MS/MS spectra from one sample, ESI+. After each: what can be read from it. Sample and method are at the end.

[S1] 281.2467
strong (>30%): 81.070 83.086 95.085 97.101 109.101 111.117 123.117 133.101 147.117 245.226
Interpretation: Composition C18H33O2+; not identified further. Class: Fatty Acyls. Eluted at 7.4 min.
Peak formulas, by exact mass: 245.226: C18H29+ (loss of 2 H2O); 147.117: C11H15+ (loss of C7H18O2); 133.101: C10H13+ (loss of C8H20O2); 123.117: C9H15+ (loss of C9H18O2); 111.117: C8H15+ (loss of C10H18O2); 109.101: C8H13+ (loss of C10H20O2); 97.101: C7H13+ (loss of C11H20O2); 95.085: C7H11+ (loss of C11H22O2); 83.086: C6H11+ (loss of C12H22O2); 81.070: C6H9+

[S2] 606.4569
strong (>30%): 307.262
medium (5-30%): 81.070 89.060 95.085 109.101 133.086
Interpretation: Ion C32H64NO9+, likely [M+NH4]+ of C32H60O9; structure open. Class: Fatty Acyls. Eluted at 6.4 min.
Peak formulas, by exact mass: 307.262: C20H35O2+; 109.101: C8H13+; 95.085: C7H11+; 81.070: C6H9+
Structure candidates for C32H60O9 [M+NH4]+, most likely first: CCCCCC=CCC=CCCCCCCCC(=O)OCCOCCOCCOCCOCCOCCOCCO (in silico) (18%); none of these (82%)

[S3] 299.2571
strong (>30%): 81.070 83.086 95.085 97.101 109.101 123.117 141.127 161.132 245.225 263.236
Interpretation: Composition C18H35O3+; not identified further. Eluted at 7.4 min.
Peak formulas, by exact mass: 263.236: C18H31O+ (loss of 2 H2O); 245.225: C18H29+ (loss of 3 H2O); 161.132: C12H17+ (loss of C6H18O3); 141.127: C9H17O+ (loss of C9H18O2); 123.117: C9H15+ (loss of C9H20O3); 109.101: C8H13+ (loss of C10H22O3); 97.101: C7H13+; 95.085: C7H11+; 83.086: C6H11+; 81.070: C6H9+

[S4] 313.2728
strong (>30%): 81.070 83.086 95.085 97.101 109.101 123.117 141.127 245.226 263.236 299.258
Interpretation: Composition C19H37O3+; not identified further. Class: Fatty Acyls. Eluted at 6.6 min.
Peak formulas, by exact mass: 299.258: C18H35O3+ (loss of CH2); 263.236: C18H31O+ (loss of CH6O2); 245.226: C18H29+ (loss of CH8O3); 141.127: C9H17O+ (loss of C10H20O2); 123.117: C9H15+ (loss of C10H22O3); 109.101: C8H13+; 97.101: C7H13+; 95.085: C7H11+; 83.086: C6H11+; 81.070: C6H9+

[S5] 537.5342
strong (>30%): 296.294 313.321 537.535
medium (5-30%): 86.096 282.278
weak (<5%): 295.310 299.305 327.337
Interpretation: Ion C34H69N2O2+, likely [M+H]+ of C34H68N2O2; structure open. Class: Fatty Acyls. Eluted at 8.2 min.
Peak formulas, by exact mass: 537.535: C34H69N2O2+ (precursor); 313.321: C19H41N2O+; 296.294: C19H38NO+; 282.278: C18H36NO+; 86.096: C5H12N+
Structure candidates for C34H68N2O2 [M+H]+, most likely first: CCCCCCCCCCCCCCC(=O)NCCCCNC(=O)CCCCCCCCCCCCCC (in silico) (14%); none of these (86%)

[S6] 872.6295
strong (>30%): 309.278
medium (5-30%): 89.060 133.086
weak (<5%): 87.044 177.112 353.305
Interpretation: Ion C44H90NO15+, likely [M+NH4]+ of C44H86O15; structure open. Eluted at 6.6 min.
Peak formulas, by exact mass: 309.278: C20H37O2+; 133.086: C6H13O3+; 89.060: C4H9O2+
Structure candidates for C44H86O15 [M+NH4]+, most likely first: CCCCCCCCC=CCCCCCCCC(=O)OCCOCCOCCOCCOCCOCCOCCOCCOCCOCCOCCOCCOCCO (in silico) (20%); none of these (80%)

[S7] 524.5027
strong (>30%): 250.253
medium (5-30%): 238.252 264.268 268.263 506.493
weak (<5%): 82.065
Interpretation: Ion C33H66NO3+, likely [M+H]+ of C33H65NO3; structure open. Class: Sphingolipids. Eluted at 8.2 min.
Peak formulas, by exact mass: 506.493: C33H64NO2+ (loss of H2O); 268.263: C17H34NO+; 264.268: C18H34N+; 250.253: C17H32N+; 238.252: C16H32N+; 82.065: C5H8N+

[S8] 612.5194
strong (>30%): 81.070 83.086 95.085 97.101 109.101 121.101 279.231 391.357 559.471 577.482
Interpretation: Ion C36H70NO6+, likely [M+NH4]+ of C36H66O6; structure open. Eluted at 7.2 min.
Peak formulas, by exact mass: 577.482: C36H65O5+ (loss of H2O + NH3); 559.471: C36H63O4+ (loss of 2 H2O + NH3); 391.357: C26H47O2+; 279.231: C18H31O2+; 121.101: C9H13+; 109.101: C8H13+; 97.101: C7H13+; 95.085: C7H11+; 83.086: C6H11+; 81.070: C6H9+

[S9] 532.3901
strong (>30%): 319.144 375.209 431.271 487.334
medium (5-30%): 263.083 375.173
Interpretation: Composition C32H55NO3P+; not identified further. Class: Benzene and substituted derivatives. Eluted at 7.5 min.
Peak formulas, by exact mass: 487.334: C30H48O3P+ (loss of C2H7N); 431.271: C26H40O3P+ (loss of C6H15N); 375.209: C22H32O3P+ (loss of C10H23N); 319.144: C18H24O3P+; 263.083: C14H16O3P+

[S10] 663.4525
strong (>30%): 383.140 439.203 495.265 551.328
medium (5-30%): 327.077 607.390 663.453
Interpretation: Tris(2,4-di-tert-butylphenyl)phosphate, C42H63O4P, [M+H]+, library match (level 2). SMILES CC(C)(C)c1ccc(OP(=O)(Oc2ccc(C(C)(C)C)cc2C(C)(C)C)Oc2ccc(C(C)(C)C)cc2C(C)(C)C)c(C(C)(C)C)c1. Belongs to Organic phosphoric acids and derivatives. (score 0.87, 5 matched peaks). Eluted at 8.6 min.
Peak formulas, by exact mass: 663.453: C42H64O4P+ (precursor); 607.390: C38H56O4P+ (loss of C4H8); 551.328: C34H48O4P+ (loss of C8H16); 495.265: C30H40O4P+ (loss of C12H24); 439.203: C26H32O4P+; 383.140: C22H24O4P+

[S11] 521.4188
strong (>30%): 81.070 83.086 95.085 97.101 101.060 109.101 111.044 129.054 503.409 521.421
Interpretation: Ion formula probably C32H57O5+. Eluted at 6.7 min.
Peak formulas, by exact mass: 521.421: C32H57O5+ (precursor); 503.409: C32H55O4+ (loss of H2O); 129.054: C6H9O3+; 111.044: C6H7O2+; 109.101: C8H13+; 101.060: C5H9O2+; 97.101: C7H13+; 95.085: C7H11+; 83.086: C6H11+; 81.070: C6H9+

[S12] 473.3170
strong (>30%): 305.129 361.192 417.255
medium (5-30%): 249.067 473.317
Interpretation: Ion C29H46O3P+, likely [M+H]+ of C29H45O3P; structure open. Class: Benzene and substituted derivatives. Eluted at 7.3 min.
Peak formulas, by exact mass: 473.317: C29H46O3P+ (precursor); 417.255: C25H38O3P+ (loss of C4H8); 361.192: C21H30O3P+ (loss of C8H16); 305.129: C17H22O3P+ (loss of C12H24); 249.067: C13H14O3P+
Structure candidates for C29H45O3P [M+H]+, most likely first: CC(C)(C)c1ccc(OP(C)(=O)Oc2ccc(C(C)(C)C)cc2C(C)(C)C)c(C(C)(C)C)c1 (25%); bis(2,4-ditert-butylphenyl) methyl phosphite, COP(Oc1ccc(C(C)(C)C)cc1C(C)(C)C)Oc1ccc(C(C)(C)C)cc1C(C)(C)C (14%); Cc1cc(C(C)(C)C)c(OP(O)Oc2ccc(C(C)(C)C)cc2C(C)(C)C)c(C(C)(C)C)c1 (11%); none of these (50%)

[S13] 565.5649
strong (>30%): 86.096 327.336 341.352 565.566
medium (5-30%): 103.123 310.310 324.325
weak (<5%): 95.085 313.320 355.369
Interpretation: Ion C36H73N2O2+, likely [M+H]+ of C36H72N2O2; structure open. Class: Fatty Acyls. Eluted at 8.7 min.
Peak formulas, by exact mass: 565.566: C36H73N2O2+ (precursor); 341.352: C21H45N2O+; 327.336: C20H43N2O+; 324.325: C21H42NO+; 313.320: C19H41N2O+; 310.310: C20H40NO+; 103.123: C5H15N2+; 95.085: C7H11+; 86.096: C5H12N+
Structure candidates for C36H72N2O2 [M+H]+, most likely first: CCCCCCCCCCCCCCCC(=O)NCCCCCNC(=O)CCCCCCCCCCCCCC (in silico) (19%); N-[4-(hexadecanoylamino)butyl]hexadecanamide, CCCCCCCCCCCCCCCC(=O)NCCCCNC(=O)CCCCCCCCCCCCCCC (8%); none of these (73%)

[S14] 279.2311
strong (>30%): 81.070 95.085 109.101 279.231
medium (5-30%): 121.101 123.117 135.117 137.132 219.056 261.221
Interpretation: Lipid FA 18:3 (C18H30O2, [M+H]+), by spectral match. (fatty acid) Possibly an in-source product of S8. Eluted at 7.2 min.
Peak formulas, by exact mass: 279.231: C18H31O2+ (precursor); 261.221: C18H29O+ (loss of H2O); 137.132: C10H17+ (loss of C8H14O2); 135.117: C10H15+ (loss of C8H16O2); 123.117: C9H15+ (loss of C9H16O2); 121.101: C9H13+ (loss of C9H18O2); 109.101: C8H13+ (loss of C10H18O2); 95.085: C7H11+ (loss of C11H20O2); 81.070: C6H9+ (loss of C12H22O2)

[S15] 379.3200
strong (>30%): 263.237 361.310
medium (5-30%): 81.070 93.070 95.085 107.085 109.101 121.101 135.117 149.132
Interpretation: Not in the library, but it fragments like FA 18:3;O offset by +84.0939 = +C6H12. (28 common, 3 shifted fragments) Likely C24H42O3, observed as [M+H]+. Most simply C6H12 more (longer chain), position undetermined. The scaffold is a hypothesis. Eluted at 6.7 min.
Peak formulas, by exact mass: 361.310: C24H41O2+ (loss of H2O); 263.237: C18H31O+ (loss of C6H12O2); 149.132: C11H17+; 135.117: C10H15+; 121.101: C9H13+; 109.101: C8H13+; 107.085: C8H11+; 95.085: C7H11+; 93.070: C7H9+; 81.070: C6H9+

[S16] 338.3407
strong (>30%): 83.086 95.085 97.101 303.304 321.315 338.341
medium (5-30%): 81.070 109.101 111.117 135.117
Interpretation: C22H43NO, seen as [M+H]+: FA 22:1 amide. The chain is known only by its carbons and double bonds. (fatty acid amide). Eluted at 7.3 min.
Peak formulas, by exact mass: 338.341: C22H44NO+ (precursor); 321.315: C22H41O+ (loss of NH3); 303.304: C22H39+ (loss of H2O + NH3); 135.117: C10H15+; 111.117: C8H15+; 109.101: C8H13+; 97.101: C7H13+; 95.085: C7H11+; 83.086: C6H11+; 81.070: C6H9+

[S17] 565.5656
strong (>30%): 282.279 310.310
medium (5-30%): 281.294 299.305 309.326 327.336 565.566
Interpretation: Composition C36H73N2O2+; not identified further. Class: Fatty Acyls. Eluted at 7.9 min.
Peak formulas, by exact mass: 565.566: C36H73N2O2+ (precursor); 327.336: C20H43N2O+; 310.310: C20H40NO+; 309.326: C20H41N2+; 299.305: C18H39N2O+; 282.279: C18H36NO+; 281.294: C18H37N2+

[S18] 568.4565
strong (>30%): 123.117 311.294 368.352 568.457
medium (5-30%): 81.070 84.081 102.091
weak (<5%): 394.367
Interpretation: Ion C33H62NO6+, likely [M+H]+ of C33H61NO6; structure open. Class: Fatty Acyls. Eluted at 6.5 min.
Peak formulas, by exact mass: 568.457: C33H62NO6+ (precursor); 394.367: C25H48NO2+ (loss of C8H14O4); 368.352: C23H46NO2+; 311.294: C20H39O2+; 123.117: C9H15+; 102.091: C5H12NO+; 84.081: C5H10N+; 81.070: C6H9+
Structure candidates for C33H61NO6 [M+H]+, most likely first: CCCCCCCCCCCCCCCCCC(=O)OCCN1C(C)(C)CC(OC(=O)CCC(=O)O)CC1(C)C (in silico) (22%); none of these (78%)

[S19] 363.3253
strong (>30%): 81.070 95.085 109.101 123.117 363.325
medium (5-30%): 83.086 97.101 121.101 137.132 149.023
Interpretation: Composition C24H43O2+; not identified further. Class: Fatty Acyls. Eluted at 6.9 min.
Peak formulas, by exact mass: 363.325: C24H43O2+ (precursor); 137.132: C10H17+; 123.117: C9H15+; 121.101: C9H13+; 109.101: C8H13+; 97.101: C7H13+; 95.085: C7H11+; 83.086: C6H11+; 81.070: C6H9+

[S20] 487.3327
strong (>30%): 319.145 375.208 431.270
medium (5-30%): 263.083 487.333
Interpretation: Ion C30H48O3P+, likely [M+H]+ of C30H47O3P; structure open. Class: Benzene and substituted derivatives. Eluted at 7.5 min.
Peak formulas, by exact mass: 487.333: C30H48O3P+ (precursor); 431.270: C26H40O3P+ (loss of C4H8); 375.208: C22H32O3P+ (loss of C8H16); 319.145: C18H24O3P+ (loss of C12H24); 263.083: C14H16O3P+
Structure candidates for C30H47O3P [M+H]+, most likely first: CCP(=O)(Oc1ccc(C(C)(C)C)cc1C(C)(C)C)Oc1ccc(C(C)(C)C)cc1C(C)(C)C (in silico) (8%); bis(2,4-ditert-butyl-6-methylphenyl) hydrogen phosphite, Cc1cc(C(C)(C)C)cc(C(C)(C)C)c1OP(O)Oc1c(C)cc(C(C)(C)C)cc1C(C)(C)C (6%); bis(2,4-ditert-butylphenyl) ethyl phosphite, CCOP(Oc1ccc(C(C)(C)C)cc1C(C)(C)C)Oc1ccc(C(C)(C)C)cc1C(C)(C)C (4%); bis(2,6-ditert-butyl-4-methylphenyl) hydrogen phosphite, Cc1cc(C(C)(C)C)c(OP(O)Oc2c(C(C)(C)C)cc(C)cc2C(C)(C)C)c(C(C)(C)C)c1 (4%); none of these (78%)

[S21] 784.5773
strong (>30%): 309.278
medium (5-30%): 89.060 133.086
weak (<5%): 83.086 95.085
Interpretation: Ion C40H82NO13+, likely [M+NH4]+ of C40H78O13; structure open. Eluted at 6.6 min.
Peak formulas, by exact mass: 309.278: C20H37O2+; 133.086: C6H13O3+; 89.060: C4H9O2+
Structure candidates for C40H78O13 [M+NH4]+, most likely first: CCCCCCCCC=CCCCCCCCC(=O)OCCOCCOCCOCCOCCOCCOCCOCCOCCOCCOCCO (in silico) (20%); none of these (80%)

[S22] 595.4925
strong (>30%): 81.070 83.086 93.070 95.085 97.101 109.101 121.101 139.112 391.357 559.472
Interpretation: Composition C36H67O6+; not identified further. Class: Fatty Acyls. Eluted at 7.2 min.
Peak formulas, by exact mass: 559.472: C36H63O4+ (loss of 2 H2O); 391.357: C26H47O2+; 139.112: C9H15O+; 121.101: C9H13+; 109.101: C8H13+; 97.101: C7H13+; 95.085: C7H11+; 93.070: C7H9+; 83.086: C6H11+; 81.070: C6H9+

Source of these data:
Sample origin: Homo sapiens
Mass spectrometer: Q Exactive
Study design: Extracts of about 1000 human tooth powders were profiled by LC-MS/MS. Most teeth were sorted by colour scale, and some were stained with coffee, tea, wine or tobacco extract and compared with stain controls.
Material: tooth powder
Method: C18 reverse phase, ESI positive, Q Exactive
Clinical group: no disease reported
Extract: methanol-water (1:1)
Data set: phase2 1000 teeth
Accession: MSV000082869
